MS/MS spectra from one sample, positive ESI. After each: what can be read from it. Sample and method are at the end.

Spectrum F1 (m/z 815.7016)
- very strong (>50%): 184.072 [C5H15NO4P+]
- strong (15-50%): 629.547	633.578	630.544	195.109
- medium (4-15%): 215.193	172.117	495.106	216.089	239.144	207.997	125.028	399.064	97.098
Interpretation: Lipid: SM 42:1;O2 (C47H95N2O6P, [M+H]+). It comes off at 11.4 min.

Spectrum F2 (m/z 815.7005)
- very strong (>50%): 184.072 [C5H15NO4P+]
- medium (4-15%): 207.999 [C5H7NO6P+]	629.554	125.001	185.072	633.579	627.534	630.550	631.561	342.302	186.081	628.548
- weak (<4%): 154.887	306.286
Interpretation: Level 3: SM 42:1;O2 | C47H95N2O6P | [M+H]+. It comes off at 14.6 min.

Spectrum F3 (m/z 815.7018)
- very strong (>50%): 184.073 [C5H15NO4P+]
- strong (15-50%): 629.551	207.997
- medium (4-15%): 630.555 [C37H77NO4P+ loss of C10H19NO2]	631.557	185.076	815.693 [C47H96N2O6P+ (precursor)]	627.533	633.581	341.302 [C21H41O3+]	124.997 [C4HN2O3+]	175.146	605.541
- weak (<4%): 634.581
Interpretation: Fragments are those of a sphingomyelin. Mass fits SM 42:1;O2, C47H95N2O6P, as [M+H]+. It comes off at 14.7 min.

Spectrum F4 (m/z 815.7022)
- very strong (>50%): 184.072 [C5H15NO4P+]
- strong (15-50%): 629.548	207.997
- medium (4-15%): 185.078	630.549	631.560	633.580	125.002	634.586	627.532	271.234
- weak (<4%): 163.151	163.076	135.118
Interpretation: sphingomyelin; SM 42:1;O2; C47H95N2O6P; [M+H]+. It comes off at 14.8 min.

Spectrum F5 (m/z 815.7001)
- very strong (>50%): 184.071 [C5H15NO4P+]
- strong (15-50%): 207.996
- medium (4-15%): 630.550	629.553	633.582	628.544	124.999	208.996	109.100 [C8H13+]
- weak (<4%): 186.072	632.568	551.565	605.544	98.987
Interpretation: SM 42:1;O2, C47H95N2O6P, [M+H]+; sphingomyelin by its class-specific fragments. It comes off at 15.3 min.

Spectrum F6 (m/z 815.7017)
- very strong (>50%): 184.072 [C5H15NO4P+]
- medium (4-15%): 629.546	633.576	207.996	630.550	185.073	631.564	124.998 [C4HN2O3+]	528.684	285.836	611.647	169.967	313.931	341.301
Interpretation: Lipid: SM 42:1;O2 (C47H95N2O6P, [M+H]+). It comes off at 15.3 min.

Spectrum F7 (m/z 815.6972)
- very strong (>50%): 184.072 [C5H15NO4P+]
- strong (15-50%): 207.998	629.550	633.580
- medium (4-15%): 627.543 [C38H76O4P+ loss of C9H20N2O2]	630.550	185.074	158.965	135.124	671.848	269.269	502.690	631.549 [C36H76N2O4P+ loss of C11H20O2]	139.149
Interpretation: sphingomyelin; SM 42:1;O2; C47H95N2O6P; [M+H]+. Only the total of carbons and double bonds is known. It comes off at 19.3 min.

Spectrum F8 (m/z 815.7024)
- very strong (>50%): 184.072 [C5H15NO4P+]
- strong (15-50%): 629.551	631.565	207.997
- medium (4-15%): 633.582	605.544	630.554 [C37H77NO4P+ loss of C10H19NO2]	320.193	430.746	657.335	336.068	385.213	367.037	632.635 [C42H82NO2+ loss of C5H14NO4P]
Interpretation: sphingomyelin; SM 42:1;O2; C47H95N2O6P; [M+H]+. It comes off at 19.3 min.

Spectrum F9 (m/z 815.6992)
- very strong (>50%): 184.072 [C5H15NO4P+]
- strong (15-50%): 629.545	208.000 [C5H7NO6P+]	633.586 [C40H77N2O3+ loss of C7H19O3P]	631.581	185.079
- medium (4-15%): 630.562	813.543	605.551	631.730	158.085	267.276	272.088	546.646
Interpretation: SM 42:1;O2, C47H95N2O6P, [M+H]+; sphingomyelin by its class-specific fragments. It comes off at 19.4 min.

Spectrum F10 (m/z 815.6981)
- very strong (>50%): 184.071 [C5H15NO4P+]
- strong (15-50%): 207.996
- medium (4-15%): 631.564	185.077	151.089	633.578	136.076 [C8H10NO+]	628.542 [C37H75NO4P+ loss of C10H21NO2]	629.544	265.258	254.232	667.332	812.533	267.325
Interpretation: Fragments are those of a sphingomyelin. Mass fits SM 42:1;O2, C47H95N2O6P, as [M+H]+. It comes off at 19.4 min.

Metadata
Mass spectrometer: maXis
Sample metadata: method: aqueous extract, maXis; run type: blank
Dataset: Human dataset
Accession: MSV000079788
